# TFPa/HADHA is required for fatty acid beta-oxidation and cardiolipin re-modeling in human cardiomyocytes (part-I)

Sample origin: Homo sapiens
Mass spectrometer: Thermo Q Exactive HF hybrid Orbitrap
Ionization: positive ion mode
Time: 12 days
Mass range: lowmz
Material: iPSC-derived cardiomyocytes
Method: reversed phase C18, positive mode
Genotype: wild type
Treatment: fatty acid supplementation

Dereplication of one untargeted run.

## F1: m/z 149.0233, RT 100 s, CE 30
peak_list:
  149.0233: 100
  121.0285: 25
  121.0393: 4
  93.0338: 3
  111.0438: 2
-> The ion is C8H5O3+. Estimated probability 1.00.
Peak formulas, by exact mass: 149.0233: C8H5O3+ (precursor); 121.0285: C7H5O2+; 93.0338: C6H5O+

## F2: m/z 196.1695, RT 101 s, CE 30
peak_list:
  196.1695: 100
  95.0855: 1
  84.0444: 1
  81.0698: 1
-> The ion is C12H22NO+. Estimated probability 1.00.
Peak formulas, by exact mass: 196.1695: C12H22NO+ (precursor); 95.0855: C7H11+; 84.0444: C4H6NO+; 81.0698: C6H9+

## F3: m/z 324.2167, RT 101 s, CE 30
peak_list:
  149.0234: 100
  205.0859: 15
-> The ion is C18H30NO4+. Likely class: Benzene and substituted derivatives. Estimated probability 0.92.
Peak formulas, by exact mass: 149.0234: C8H5O3+
Possible structures for C18H26O4 [M+NH4]+ (probability): Dipentyl phthalate, CCCCCOC(=O)c1ccccc1C(=O)OCCCCC, p=0.11; none of these, p=0.89

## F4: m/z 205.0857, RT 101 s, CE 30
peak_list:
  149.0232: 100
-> The ion is C12H13O3+. Estimated probability 0.99.
Peak formulas, by exact mass: 149.0232: C8H5O3+

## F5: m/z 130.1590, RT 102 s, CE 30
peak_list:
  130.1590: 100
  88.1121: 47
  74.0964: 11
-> The ion is C8H20N+. Likely class: Organonitrogen compounds. Estimated probability 1.00.
Peak formulas, by exact mass: 130.1590: C8H20N+ (precursor); 88.1121: C5H14N+; 74.0964: C4H12N+

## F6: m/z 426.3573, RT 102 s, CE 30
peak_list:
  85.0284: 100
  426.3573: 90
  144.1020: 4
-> CAR 18:1, C25H47NO4, [M+H]+; acylcarnitine by its class-specific fragments. The chain is known only by its carbons and double bonds.
Peak formulas, by exact mass: 426.3573: C25H48NO4+ (precursor); 144.1020: C7H14NO2+; 85.0284: C4H5O2+

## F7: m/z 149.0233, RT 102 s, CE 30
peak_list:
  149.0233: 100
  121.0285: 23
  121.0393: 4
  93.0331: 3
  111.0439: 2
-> The ion is C8H5O3+. Estimated probability 1.00.
Peak formulas, by exact mass: 149.0233: C8H5O3+ (precursor); 121.0285: C7H5O2+; 93.0331: C6H5O+

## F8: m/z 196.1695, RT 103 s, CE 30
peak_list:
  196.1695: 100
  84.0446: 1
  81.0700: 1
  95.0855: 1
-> The ion is C12H22NO+. Estimated probability 1.00.
Peak formulas, by exact mass: 196.1695: C12H22NO+ (precursor); 95.0855: C7H11+; 84.0446: C4H6NO+; 81.0700: C6H9+

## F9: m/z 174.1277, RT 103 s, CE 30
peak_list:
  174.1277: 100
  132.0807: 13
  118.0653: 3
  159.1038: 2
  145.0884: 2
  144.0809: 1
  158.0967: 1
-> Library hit: 2,2,4-Trimethyl-1,2-dihydroquinoline; C12H15N; [M+H]+; CC1=CC(C)(C)Nc2ccccc21. Regioisomers cannot be ruled out by MS2. Class: Organoheterocyclic compounds > Quinolines and derivatives.
Peak formulas, by exact mass: 174.1277: C12H16N+ (precursor); 159.1038: C11H13N+•; 158.0967: C11H12N+; 145.0884: C10H11N+•; 144.0809: C10H10N+; 132.0807: C9H10N+; 118.0653: C8H8N+

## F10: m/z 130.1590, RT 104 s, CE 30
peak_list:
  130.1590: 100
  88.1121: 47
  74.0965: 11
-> The ion is C8H20N+. Likely class: Organonitrogen compounds. Estimated probability 1.00.
Peak formulas, by exact mass: 130.1590: C8H20N+ (precursor); 88.1121: C5H14N+; 74.0965: C4H12N+

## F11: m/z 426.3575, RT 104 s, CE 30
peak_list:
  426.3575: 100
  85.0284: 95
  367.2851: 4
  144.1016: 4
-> The ion is C25H48NO4+. Likely class: Fatty Acyls. Estimated probability 1.00.
Peak formulas, by exact mass: 426.3575: C25H48NO4+ (precursor); 367.2851: C22H39O4+; 144.1016: C7H14NO2+; 85.0284: C4H5O2+

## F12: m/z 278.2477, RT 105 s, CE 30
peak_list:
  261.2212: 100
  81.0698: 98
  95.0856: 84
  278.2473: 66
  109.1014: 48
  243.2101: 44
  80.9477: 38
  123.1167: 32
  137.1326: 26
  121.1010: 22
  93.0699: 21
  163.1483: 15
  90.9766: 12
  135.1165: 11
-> The ion is C18H32NO+. Estimated probability 0.96.
Peak formulas, by exact mass: 278.2473: C18H32NO+ (precursor); 261.2212: C18H29O+; 243.2101: C18H27+; 163.1483: C12H19+; 137.1326: C10H17+; 135.1165: C10H15+; 123.1167: C9H15+; 121.1010: C9H13+; 109.1014: C8H13+; 95.0856: C7H11+; 93.0699: C7H9+; 81.0698: C6H9+

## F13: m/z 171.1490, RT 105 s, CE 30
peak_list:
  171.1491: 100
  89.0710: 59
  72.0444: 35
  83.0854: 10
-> Ion C9H19N2O+, likely [M+H]+ of C9H18N2O; structure open. Estimated probability 0.90.
Peak formulas, by exact mass: 171.1491: C9H19N2O+ (precursor); 89.0710: C3H9N2O+; 83.0854: C6H11+; 72.0444: C3H6NO+
Possible structures for C9H18N2O [M+H]+ (probability): 3-Cyclohexyl-1,1-dimethylurea, CN(C)C(=O)NC1CCCCC1, p=0.23; none of these, p=0.77

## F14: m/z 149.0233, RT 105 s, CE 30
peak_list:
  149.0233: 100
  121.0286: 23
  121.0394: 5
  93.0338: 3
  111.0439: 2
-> The ion is C8H5O3+. Estimated probability 1.00.
Peak formulas, by exact mass: 149.0233: C8H5O3+ (precursor); 121.0286: C7H5O2+; 93.0338: C6H5O+

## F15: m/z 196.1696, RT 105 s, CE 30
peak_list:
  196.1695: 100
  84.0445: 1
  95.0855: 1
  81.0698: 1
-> The ion is C12H22NO+. Estimated probability 1.00.
Peak formulas, by exact mass: 196.1695: C12H22NO+ (precursor); 95.0855: C7H11+; 84.0445: C4H6NO+; 81.0698: C6H9+

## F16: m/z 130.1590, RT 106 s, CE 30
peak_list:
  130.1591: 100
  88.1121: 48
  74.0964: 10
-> The ion is C8H20N+. Likely class: Organonitrogen compounds. Estimated probability 1.00.
Peak formulas, by exact mass: 130.1591: C8H20N+ (precursor); 88.1121: C5H14N+; 74.0964: C4H12N+

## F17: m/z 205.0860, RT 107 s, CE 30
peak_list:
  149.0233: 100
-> The ion is C12H13O3+. Estimated probability 0.98.
Peak formulas, by exact mass: 149.0233: C8H5O3+

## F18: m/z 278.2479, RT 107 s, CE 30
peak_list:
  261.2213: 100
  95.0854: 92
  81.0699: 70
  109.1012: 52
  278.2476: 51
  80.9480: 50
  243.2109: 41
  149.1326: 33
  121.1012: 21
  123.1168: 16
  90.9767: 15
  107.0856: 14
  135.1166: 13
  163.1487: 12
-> The ion is C18H32NO+. Estimated probability 0.96.
Peak formulas, by exact mass: 278.2476: C18H32NO+ (precursor); 261.2213: C18H29O+; 243.2109: C18H27+; 163.1487: C12H19+; 149.1326: C11H17+; 135.1166: C10H15+; 123.1168: C9H15+; 121.1012: C9H13+; 109.1012: C8H13+; 107.0856: C8H11+; 95.0854: C7H11+; 81.0699: C6H9+

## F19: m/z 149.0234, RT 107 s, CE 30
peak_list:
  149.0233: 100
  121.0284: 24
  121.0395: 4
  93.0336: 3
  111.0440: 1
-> The ion is C8H5O3+. Estimated probability 1.00.
Peak formulas, by exact mass: 149.0233: C8H5O3+ (precursor); 121.0284: C7H5O2+; 93.0336: C6H5O+

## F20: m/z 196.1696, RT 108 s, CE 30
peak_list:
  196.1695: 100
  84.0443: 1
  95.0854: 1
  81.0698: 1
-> The ion is C12H22NO+. Estimated probability 1.00.
Peak formulas, by exact mass: 196.1695: C12H22NO+ (precursor); 95.0854: C7H11+; 84.0443: C4H6NO+; 81.0698: C6H9+

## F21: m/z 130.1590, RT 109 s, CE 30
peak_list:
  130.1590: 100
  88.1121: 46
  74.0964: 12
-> The ion is C8H20N+. Likely class: Organonitrogen compounds. Estimated probability 1.00.
Peak formulas, by exact mass: 130.1590: C8H20N+ (precursor); 88.1121: C5H14N+; 74.0964: C4H12N+

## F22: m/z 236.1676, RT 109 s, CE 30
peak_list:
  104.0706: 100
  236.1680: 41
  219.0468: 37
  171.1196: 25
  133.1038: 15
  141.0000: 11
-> No confident match or formula.

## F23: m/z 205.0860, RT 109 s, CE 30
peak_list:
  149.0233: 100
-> The ion is C12H13O3+. Estimated probability 0.99.
Peak formulas, by exact mass: 149.0233: C8H5O3+

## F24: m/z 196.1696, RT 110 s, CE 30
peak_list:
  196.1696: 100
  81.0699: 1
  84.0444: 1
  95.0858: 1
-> The ion is C12H22NO+. Estimated probability 1.00.
Peak formulas, by exact mass: 196.1696: C12H22NO+ (precursor); 95.0858: C7H11+; 84.0444: C4H6NO+; 81.0699: C6H9+

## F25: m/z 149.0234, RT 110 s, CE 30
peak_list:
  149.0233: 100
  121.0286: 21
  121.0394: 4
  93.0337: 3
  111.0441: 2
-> The ion is C8H5O3+. Estimated probability 1.00.
Peak formulas, by exact mass: 149.0233: C8H5O3+ (precursor); 121.0286: C7H5O2+; 93.0337: C6H5O+

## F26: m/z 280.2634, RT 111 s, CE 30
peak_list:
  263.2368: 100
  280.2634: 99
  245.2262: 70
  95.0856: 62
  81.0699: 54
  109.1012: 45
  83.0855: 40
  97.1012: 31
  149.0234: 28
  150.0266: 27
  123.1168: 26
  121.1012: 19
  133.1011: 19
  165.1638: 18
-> The ion is C18H34NO+. Likely class: Fatty Acyls. Estimated probability 1.00.
Peak formulas, by exact mass: 280.2634: C18H34NO+ (precursor); 263.2368: C18H31O+; 245.2262: C18H29+; 165.1638: C12H21+; 133.1011: C10H13+; 123.1168: C9H15+; 121.1012: C9H13+; 109.1012: C8H13+; 97.1012: C7H13+; 95.0856: C7H11+; 83.0855: C6H11+; 81.0699: C6H9+

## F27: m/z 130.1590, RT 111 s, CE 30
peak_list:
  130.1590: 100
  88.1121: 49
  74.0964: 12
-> The ion is C8H20N+. Likely class: Organonitrogen compounds. Estimated probability 1.00.
Peak formulas, by exact mass: 130.1590: C8H20N+ (precursor); 88.1121: C5H14N+; 74.0964: C4H12N+

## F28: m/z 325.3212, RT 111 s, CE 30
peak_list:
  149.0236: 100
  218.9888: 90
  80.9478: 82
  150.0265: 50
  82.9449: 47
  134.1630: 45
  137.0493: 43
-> No annotation.

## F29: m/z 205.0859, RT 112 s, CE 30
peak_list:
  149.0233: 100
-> The ion is C12H13O3+. Estimated probability 0.99.
Peak formulas, by exact mass: 149.0233: C8H5O3+

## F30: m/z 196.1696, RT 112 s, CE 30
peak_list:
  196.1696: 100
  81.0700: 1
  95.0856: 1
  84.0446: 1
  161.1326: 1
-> The ion is C12H22NO+. Estimated probability 0.99.
Peak formulas, by exact mass: 196.1696: C12H22NO+ (precursor); 161.1326: C12H17+; 95.0856: C7H11+; 84.0446: C4H6NO+; 81.0700: C6H9+

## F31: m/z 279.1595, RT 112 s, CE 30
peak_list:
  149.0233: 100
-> The ion is C16H23O4+. Likely class: Benzene and substituted derivatives. Estimated probability 0.92.
Peak formulas, by exact mass: 149.0233: C8H5O3+
Possible structures for C16H22O4 [M+H]+ (probability): Dibutyl phthalate, CCCCOC(=O)c1ccccc1C(=O)OCCCC, p=0.44; Diisobutyl phthalate, CC(C)COC(=O)c1ccccc1C(=O)OCC(C)C, p=0.04; Octyl hydrogen phthalate, CCCCCCCCOC(=O)c1ccccc1C(=O)O, p=0.04; none of these, p=0.48

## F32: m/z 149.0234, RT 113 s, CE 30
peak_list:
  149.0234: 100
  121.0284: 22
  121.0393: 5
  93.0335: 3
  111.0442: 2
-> The ion is C8H5O3+. Estimated probability 1.00.
Peak formulas, by exact mass: 149.0234: C8H5O3+ (precursor); 121.0284: C7H5O2+; 93.0335: C6H5O+

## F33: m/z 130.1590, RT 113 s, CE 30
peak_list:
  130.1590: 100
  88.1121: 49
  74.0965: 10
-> The ion is C8H20N+. Likely class: Organonitrogen compounds. Estimated probability 1.00.
Peak formulas, by exact mass: 130.1590: C8H20N+ (precursor); 88.1121: C5H14N+; 74.0965: C4H12N+
